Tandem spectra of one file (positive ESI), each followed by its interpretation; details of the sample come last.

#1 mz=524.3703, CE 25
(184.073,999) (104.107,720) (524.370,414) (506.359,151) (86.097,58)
Fragment formulas: 184.073 C5H15NO4P+, 104.107 C5H14NO+, 86.097 C5H12N+. LPC 18:0, C26H54NO7P, [M+H]+; lysophosphatidylcholine by its class-specific fragments. tR 6.5 min.

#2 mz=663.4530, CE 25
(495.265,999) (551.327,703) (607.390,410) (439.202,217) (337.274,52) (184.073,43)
Main product ions: 607.390 C38H56O4P+, 551.327 C34H48O4P+, 495.265 C30H40O4P+, 439.202 C26H32O4P+. C42H63O4P, seen as [M+H]+. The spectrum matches Tris(2,4-di-tert-butylphenyl)phosphate, CC(C)(C)c1ccc(OP(=O)(Oc2ccc(C(C)(C)C)cc2C(C)(C)C)Oc2ccc(C(C)(C)C)cc2C(C)(C)C)c(C(C)(C)C)c1 (MSI level 2). (Organic acids and derivatives / Organic phosphoric acids and derivatives). tR 6.5 min.

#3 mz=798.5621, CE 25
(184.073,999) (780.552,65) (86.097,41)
Lipid PC 36:4;O (C44H80NO9P, [M+H]+); chains and positions are not fixed. tR 6.5 min.

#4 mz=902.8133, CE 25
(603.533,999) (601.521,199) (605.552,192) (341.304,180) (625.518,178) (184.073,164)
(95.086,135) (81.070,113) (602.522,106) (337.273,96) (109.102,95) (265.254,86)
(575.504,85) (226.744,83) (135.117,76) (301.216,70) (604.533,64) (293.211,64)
Peaks explained: 603.533 C39H71O4+, 601.521 C39H69O4+. Lipid: TG 54:3 (C57H104O6, [M+NH4]+). tR 6.5 min.

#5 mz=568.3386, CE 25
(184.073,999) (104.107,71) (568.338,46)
Assigned ions: 184.073 C5H15NO4P+, 104.107 C5H14NO+. LPC 22:6, C30H50NO7P, [M+H]+; lysophosphatidylcholine by its class-specific fragments. tR 6.5 min.

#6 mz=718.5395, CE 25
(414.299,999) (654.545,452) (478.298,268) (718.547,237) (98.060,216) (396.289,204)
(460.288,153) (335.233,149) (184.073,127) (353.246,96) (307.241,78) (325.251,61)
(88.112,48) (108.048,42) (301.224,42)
No confident match or formula. tR 6.5 min.

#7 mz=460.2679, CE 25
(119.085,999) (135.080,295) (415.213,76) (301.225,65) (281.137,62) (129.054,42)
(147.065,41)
Not annotated. tR 6.5 min.

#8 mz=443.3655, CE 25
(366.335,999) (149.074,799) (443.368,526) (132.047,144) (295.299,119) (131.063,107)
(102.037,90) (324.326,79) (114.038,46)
Not annotated. tR 6.5 min.

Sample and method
Species: Mus musculus
MS platform: Thermo Q Exactive Plus Orbitrap
Sample metadata: treatment: 24 h fasting, no NAC; material: liver; genotype: wild type; method: positive mode, reversed phase C18; chromatography: Reversed phase; ACQUITY UPLC CSH C18 (100 x 2.1mm,1.7um)
Dataset: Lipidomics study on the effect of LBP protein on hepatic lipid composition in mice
